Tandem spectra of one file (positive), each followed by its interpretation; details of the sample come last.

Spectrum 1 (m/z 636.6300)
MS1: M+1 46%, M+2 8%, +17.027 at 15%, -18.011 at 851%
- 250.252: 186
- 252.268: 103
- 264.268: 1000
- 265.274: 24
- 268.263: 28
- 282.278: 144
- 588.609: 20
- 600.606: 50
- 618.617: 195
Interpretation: [M+H]+ of Cer 18:1;O2/23:0, C41H81NO3 (rule-based lipid annotation). RT 13.7 min. CE 25.
Peak assignments: 618.617: C41H80NO2+ | 282.278: C18H36NO+ | 264.268: C18H34N+ | 252.268: C17H34N+ | 250.252: C17H32N+

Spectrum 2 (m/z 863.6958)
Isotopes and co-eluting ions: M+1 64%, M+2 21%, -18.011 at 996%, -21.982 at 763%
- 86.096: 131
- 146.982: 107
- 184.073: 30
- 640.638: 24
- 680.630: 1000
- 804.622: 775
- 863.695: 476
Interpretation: C49H97N2NaO6P+; most likely C49H97N2O6P as [M+Na]+. No structure assigned. RT 13.7 min. CE 25.
Peak assignments: 863.695: C49H97N2NaO6P+ (precursor) | 680.630: C44H83NNaO2+ | 146.982: C2H5NaO4P+ | 86.096: C5H12N+

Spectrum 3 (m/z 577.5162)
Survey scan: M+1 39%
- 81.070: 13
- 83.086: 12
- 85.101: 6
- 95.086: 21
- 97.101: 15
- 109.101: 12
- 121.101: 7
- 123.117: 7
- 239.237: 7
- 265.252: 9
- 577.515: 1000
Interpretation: No confident match or formula. RT 13.7 min. CE 25.

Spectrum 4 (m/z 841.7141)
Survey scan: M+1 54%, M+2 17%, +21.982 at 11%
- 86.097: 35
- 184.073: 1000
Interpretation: [M+H]+ of SM 44:2;O2, C49H97N2O6P. RT 13.7 min. CE 25.
Peak assignments: 184.073: C5H15NO4P+

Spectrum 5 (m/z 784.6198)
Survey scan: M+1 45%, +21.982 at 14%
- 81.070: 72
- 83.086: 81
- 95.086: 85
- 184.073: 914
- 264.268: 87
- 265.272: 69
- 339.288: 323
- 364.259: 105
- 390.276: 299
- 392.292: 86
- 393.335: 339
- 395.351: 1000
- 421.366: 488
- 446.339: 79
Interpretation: Composition C45H87NO7P+; not identified further. Likely class: Glycerophospholipids. RT 13.7 min. CE 25.
Peak assignments: 446.339: C24H49NO4P+ | 395.351: C25H47O3+ | 393.335: C25H45O3+ | 392.292: C20H43NO4P+ | 390.276: C20H41NO4P+ | 339.288: C21H39O3+ | 264.268: C18H34N+ | 184.073: C5H15NO4P+ | 95.086: C7H11+ | 83.086: C6H11+ | 81.070: C6H9+

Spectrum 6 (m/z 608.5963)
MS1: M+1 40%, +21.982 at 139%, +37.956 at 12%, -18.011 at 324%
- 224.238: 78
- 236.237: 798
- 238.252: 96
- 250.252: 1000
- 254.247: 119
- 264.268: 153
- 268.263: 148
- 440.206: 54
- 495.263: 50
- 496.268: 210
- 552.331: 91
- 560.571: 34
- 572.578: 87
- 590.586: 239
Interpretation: C39H78NO3+; most likely C39H77NO3 as [M+H]+. No structure assigned. Likely class: Sphingolipids. RT 13.7 min. CE 25.
Peak assignments: 590.586: C39H76NO2+ | 572.578: C39H74NO+ | 268.263: C17H34NO+ | 264.268: C18H34N+ | 254.247: C16H32NO+ | 250.252: C17H32N+ | 238.252: C16H32N+ | 236.237: C16H30N+ | 224.238: C15H30N+

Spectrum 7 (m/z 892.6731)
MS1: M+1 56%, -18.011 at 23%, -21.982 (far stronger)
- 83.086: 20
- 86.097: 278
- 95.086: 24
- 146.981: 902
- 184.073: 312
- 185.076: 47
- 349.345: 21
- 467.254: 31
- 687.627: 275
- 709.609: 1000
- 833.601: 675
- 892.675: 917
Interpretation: C50H96NNaO8P+; most likely C50H96NO8P as [M+Na]+. No structure assigned. RT 13.7 min. CE 25.
Peak assignments: 892.675: C50H96NNaO8P+ (precursor) | 833.601: C47H87NaO8P+ | 146.981: C2H5NaO4P+ | 86.097: C5H12N+

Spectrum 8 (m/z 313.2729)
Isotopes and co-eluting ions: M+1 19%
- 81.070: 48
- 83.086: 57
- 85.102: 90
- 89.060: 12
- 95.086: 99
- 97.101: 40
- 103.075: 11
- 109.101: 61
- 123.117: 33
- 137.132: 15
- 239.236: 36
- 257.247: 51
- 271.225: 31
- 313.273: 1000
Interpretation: Composition C19H37O3+; not identified further. May be an in-source fragment. RT 13.7 min. CE 25.
Peak assignments: 313.273: C19H37O3+ (precursor) | 257.247: C16H33O2+ | 137.132: C10H17+ | 123.117: C9H15+ | 109.101: C8H13+ | 103.075: C5H11O2+ | 97.101: C7H13+ | 95.086: C7H11+ | 85.102: C6H13+ | 83.086: C6H11+ | 81.070: C6H9+

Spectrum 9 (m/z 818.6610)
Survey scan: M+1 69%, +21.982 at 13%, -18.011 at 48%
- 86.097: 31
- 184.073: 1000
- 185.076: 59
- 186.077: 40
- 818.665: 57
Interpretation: Level 3: PC 38:0 | C46H92NO8P | [M+H]+. RT 13.7 min. CE 25.
Peak assignments: 818.665: C46H93NO8P+ (precursor) | 184.073: C5H15NO4P+

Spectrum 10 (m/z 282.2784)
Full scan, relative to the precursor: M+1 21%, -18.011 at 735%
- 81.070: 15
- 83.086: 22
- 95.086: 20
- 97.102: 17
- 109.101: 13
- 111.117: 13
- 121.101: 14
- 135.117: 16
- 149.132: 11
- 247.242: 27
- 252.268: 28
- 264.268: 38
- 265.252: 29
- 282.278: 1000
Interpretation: Composition C18H36NO+; not identified further. May be an in-source fragment. RT 13.7 min. CE 25.
Peak assignments: 282.278: C18H36NO+ (precursor) | 264.268: C18H34N+ | 252.268: C17H34N+ | 247.242: C18H31+ | 149.132: C11H17+ | 135.117: C10H15+ | 121.101: C9H13+ | 111.117: C8H15+ | 109.101: C8H13+ | 97.102: C7H13+ | 95.086: C7H11+ | 83.086: C6H11+ | 81.070: C6H9+

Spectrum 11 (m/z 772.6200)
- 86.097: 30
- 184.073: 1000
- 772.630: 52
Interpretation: [M+H]+ of PC O-36:2, C44H86NO7P. RT 13.7 min. CE 25.
Peak assignments: 772.630: C44H87NO7P+ (precursor) | 184.073: C5H15NO4P+

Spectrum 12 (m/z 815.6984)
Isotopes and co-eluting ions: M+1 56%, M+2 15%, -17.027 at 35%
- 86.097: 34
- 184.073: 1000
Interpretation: [M+H]+ of SM 42:1;O2, C47H95N2O6P. RT 13.7 min. CE 25.
Peak assignments: 184.073: C5H15NO4P+

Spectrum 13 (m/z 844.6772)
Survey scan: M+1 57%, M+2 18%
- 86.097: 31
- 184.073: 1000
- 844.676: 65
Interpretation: C48H95NO8P+; most likely C48H94NO8P as [M+H]+. No structure assigned. Likely class: Glycerophospholipids. RT 13.7 min. CE 25.
Peak assignments: 844.676: C48H95NO8P+ (precursor) | 184.073: C5H15NO4P+

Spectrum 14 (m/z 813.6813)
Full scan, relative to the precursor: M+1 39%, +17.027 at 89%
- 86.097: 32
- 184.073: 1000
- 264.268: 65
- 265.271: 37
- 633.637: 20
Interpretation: [M+H]+ of SM 42:2;O2, C47H93N2O6P (rule-based lipid annotation). RT 13.7 min. CE 25.
Peak assignments: 264.268: C18H34N+ | 184.073: C5H15NO4P+

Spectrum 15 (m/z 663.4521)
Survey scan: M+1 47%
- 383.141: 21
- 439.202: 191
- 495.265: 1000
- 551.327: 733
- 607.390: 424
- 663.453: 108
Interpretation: [M+H]+, C42H63O4P, CC(C)(C)c1ccc(OP(=O)(Oc2ccc(C(C)(C)C)cc2C(C)(C)C)Oc2ccc(C(C)(C)C)cc2C(C)(C)C)c(C(C)(C)C)c1, Tris(2,4-di-tert-butylphenyl)phosphate [level 2] Stereochemistry is not determined. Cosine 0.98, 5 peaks. RT 13.7 min. CE 25.
Peak assignments: 663.453: C42H64O4P+ (precursor) | 607.390: C38H56O4P+ | 551.327: C34H48O4P+ | 495.265: C30H40O4P+ | 439.202: C26H32O4P+ | 383.141: C22H24O4P+

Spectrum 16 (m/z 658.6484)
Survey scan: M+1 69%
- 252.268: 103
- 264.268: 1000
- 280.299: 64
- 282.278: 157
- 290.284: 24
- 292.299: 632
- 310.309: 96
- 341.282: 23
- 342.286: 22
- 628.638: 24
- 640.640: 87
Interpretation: Composition C44H84NO2+; not identified further. RT 13.7 min. CE 25.
Peak assignments: 640.640: C44H82NO+ | 292.299: C20H38N+ | 282.278: C18H36NO+ | 280.299: C19H38N+ | 264.268: C18H34N+ | 252.268: C17H34N+

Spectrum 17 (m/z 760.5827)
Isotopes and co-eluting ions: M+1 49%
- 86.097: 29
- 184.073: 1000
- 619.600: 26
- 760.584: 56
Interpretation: C42H83NO8P+; most likely C42H82NO8P as [M+H]+. No structure assigned. Likely class: Glycerophospholipids. RT 13.7 min. CE 25.
Peak assignments: 760.584: C42H83NO8P+ (precursor) | 184.073: C5H15NO4P+

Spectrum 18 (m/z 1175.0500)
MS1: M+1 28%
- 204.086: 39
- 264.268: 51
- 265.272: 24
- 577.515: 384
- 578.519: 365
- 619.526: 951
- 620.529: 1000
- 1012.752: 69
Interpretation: No annotation. RT 13.7 min. CE 25.

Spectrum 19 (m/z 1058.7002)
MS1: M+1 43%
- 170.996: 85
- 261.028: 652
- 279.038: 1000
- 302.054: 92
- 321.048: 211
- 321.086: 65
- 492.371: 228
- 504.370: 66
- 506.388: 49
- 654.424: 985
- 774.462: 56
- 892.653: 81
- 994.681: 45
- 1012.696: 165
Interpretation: Unassigned. RT 13.8 min. CE 25.

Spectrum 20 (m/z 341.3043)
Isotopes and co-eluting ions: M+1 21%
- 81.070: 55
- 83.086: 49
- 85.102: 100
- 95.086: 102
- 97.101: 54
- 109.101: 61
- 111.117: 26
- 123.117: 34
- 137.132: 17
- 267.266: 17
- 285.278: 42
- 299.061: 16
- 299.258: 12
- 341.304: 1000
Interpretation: Composition C21H41O3+; not identified further. May be an in-source fragment. RT 13.8 min. CE 25.
Peak assignments: 341.304: C21H41O3+ (precursor) | 299.258: C18H35O3+ | 137.132: C10H17+ | 123.117: C9H15+ | 111.117: C8H15+ | 109.101: C8H13+ | 97.101: C7H13+ | 95.086: C7H11+ | 85.102: C6H13+ | 83.086: C6H11+ | 81.070: C6H9+

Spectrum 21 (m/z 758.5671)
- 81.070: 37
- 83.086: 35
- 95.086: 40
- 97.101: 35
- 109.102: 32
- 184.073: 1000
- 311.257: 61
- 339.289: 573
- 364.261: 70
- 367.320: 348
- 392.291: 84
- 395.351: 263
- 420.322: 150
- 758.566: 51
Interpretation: Ion formula probably C42H81NO8P+. RT 13.8 min. CE 25.
Peak assignments: 758.566: C42H81NO8P+ (precursor) | 420.322: C26H44O4+• | 395.351: C25H47O3+ | 367.320: C23H43O3+ | 364.261: C18H39NO4P+ | 339.289: C21H39O3+ | 184.073: C5H15NO4P+

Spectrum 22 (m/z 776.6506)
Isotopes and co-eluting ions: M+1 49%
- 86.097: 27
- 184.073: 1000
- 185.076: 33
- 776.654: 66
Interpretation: Lipid: PC O-36:0 (C44H90NO7P, [M+H]+). Sum composition; the individual chains are not resolved. RT 13.8 min. CE 25.
Peak assignments: 776.654: C44H91NO7P+ (precursor) | 184.073: C5H15NO4P+

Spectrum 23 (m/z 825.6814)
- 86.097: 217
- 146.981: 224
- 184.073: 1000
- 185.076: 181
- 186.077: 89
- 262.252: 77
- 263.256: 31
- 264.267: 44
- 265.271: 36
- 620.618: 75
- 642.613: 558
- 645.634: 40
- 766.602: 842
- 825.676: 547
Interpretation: No annotation. RT 13.8 min. CE 25.

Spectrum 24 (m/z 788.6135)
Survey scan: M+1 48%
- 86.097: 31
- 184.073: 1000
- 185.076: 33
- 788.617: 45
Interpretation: C44H87NO8P+; most likely C44H86NO8P as [M+H]+. No structure assigned. RT 13.8 min. CE 25.
Peak assignments: 788.617: C44H87NO8P+ (precursor) | 184.073: C5H15NO4P+

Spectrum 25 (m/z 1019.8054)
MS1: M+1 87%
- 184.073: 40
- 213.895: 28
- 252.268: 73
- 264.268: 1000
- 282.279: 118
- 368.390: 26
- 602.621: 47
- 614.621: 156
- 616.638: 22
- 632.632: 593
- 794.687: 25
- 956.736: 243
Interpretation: C56H111N2O13+; most likely C56H107NO13 as [M+NH4]+. No structure assigned. RT 13.8 min. CE 25.
Ranked candidates for C56H107NO13 [M+NH4]+: CCCCCCCCCCCCCC=CC(O)C(COC1OC(COC2OC(CO)C(O)C(O)C2O)C(O)C(O)C1O)NC(=O)CCCCCCCCCCCCCCCCCCCCCCCCC, p=0.13 | CCCCCCCCCCCCCC=CC(O)C(COC1OC(CO)C(O)C(OC2OC(CO)C(O)C(O)C2O)C1O)NC(=O)CCCCCCCCCCCCCCCCCCCCCCCCC, p=0.11 | CCCCCCCCCCCCCC=CC(O)C(COC1OC(CO)C(O)C(O)C1OC1OC(CO)C(O)C(O)C1O)NC(=O)CCCCCCCCCCCCCCCCCCCCCCCCC, p=0.08 | not listed, p=0.68
Peak assignments: 632.632: C42H82NO2+ | 282.279: C18H36NO+ | 264.268: C18H34N+ | 252.268: C17H34N+

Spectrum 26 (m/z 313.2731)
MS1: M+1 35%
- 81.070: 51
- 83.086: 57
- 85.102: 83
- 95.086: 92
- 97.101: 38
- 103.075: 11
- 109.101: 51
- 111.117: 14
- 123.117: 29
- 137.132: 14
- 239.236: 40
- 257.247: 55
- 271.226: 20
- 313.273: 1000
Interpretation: Composition C19H37O3+; not identified further. May be an in-source fragment. RT 13.8 min. CE 25.
Peak assignments: 313.273: C19H37O3+ (precursor) | 257.247: C16H33O2+ | 239.236: C16H31O+ | 137.132: C10H17+ | 123.117: C9H15+ | 111.117: C8H15+ | 109.101: C8H13+ | 103.075: C5H11O2+ | 97.101: C7H13+ | 95.086: C7H11+ | 85.102: C6H13+ | 83.086: C6H11+ | 81.070: C6H9+

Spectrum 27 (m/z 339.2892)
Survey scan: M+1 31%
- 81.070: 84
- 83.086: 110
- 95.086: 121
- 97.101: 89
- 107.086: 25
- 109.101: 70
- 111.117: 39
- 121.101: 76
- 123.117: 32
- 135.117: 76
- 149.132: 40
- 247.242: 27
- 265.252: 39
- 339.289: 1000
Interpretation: Composition C21H39O3+; not identified further. May be an in-source fragment. RT 13.8 min. CE 25.
Peak assignments: 339.289: C21H39O3+ (precursor) | 265.252: C18H33O+ | 247.242: C18H31+ | 149.132: C11H17+ | 135.117: C10H15+ | 123.117: C9H15+ | 121.101: C9H13+ | 111.117: C8H15+ | 109.101: C8H13+ | 107.086: C8H11+ | 97.101: C7H13+ | 95.086: C7H11+ | 83.086: C6H11+ | 81.070: C6H9+

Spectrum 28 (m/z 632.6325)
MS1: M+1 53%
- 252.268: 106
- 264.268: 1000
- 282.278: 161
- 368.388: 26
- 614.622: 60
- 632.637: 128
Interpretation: Composition C42H82NO2+; not identified further. RT 13.8 min. CE 25.
Peak assignments: 632.637: C42H82NO2+ (precursor) | 614.622: C42H80NO+ | 282.278: C18H36NO+ | 264.268: C18H34N+ | 252.268: C17H34N+

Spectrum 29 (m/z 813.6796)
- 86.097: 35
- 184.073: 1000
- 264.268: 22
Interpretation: sphingomyelin; SM 42:2;O2; C47H93N2O6P; [M+H]+. RT 13.8 min. CE 25.
Peak assignments: 184.073: C5H15NO4P+

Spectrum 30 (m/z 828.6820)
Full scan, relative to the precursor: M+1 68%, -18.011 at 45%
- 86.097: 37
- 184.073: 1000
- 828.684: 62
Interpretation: Level 3: PC O-40:2 | C48H94NO7P | [M+H]+. Only the total of carbons and double bonds is known. RT 13.8 min. CE 25.
Peak assignments: 828.684: C48H95NO7P+ (precursor) | 184.073: C5H15NO4P+

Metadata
Organism or sample type: Homo sapiens
Mass spectrometer: ABI Sciex 6600 TripleTOF
Study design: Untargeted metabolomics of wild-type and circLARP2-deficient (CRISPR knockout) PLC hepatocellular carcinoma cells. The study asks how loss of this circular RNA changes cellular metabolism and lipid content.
This injection: genotype: wild type; strain: PLC/PRF/5 (PLC) hepatocellular carcinoma cell line; material: Cultured cells; chromatography: HILIC; ACQUITY UPLC BEH Amide (100 x 2.1mm,1.7um)
Study: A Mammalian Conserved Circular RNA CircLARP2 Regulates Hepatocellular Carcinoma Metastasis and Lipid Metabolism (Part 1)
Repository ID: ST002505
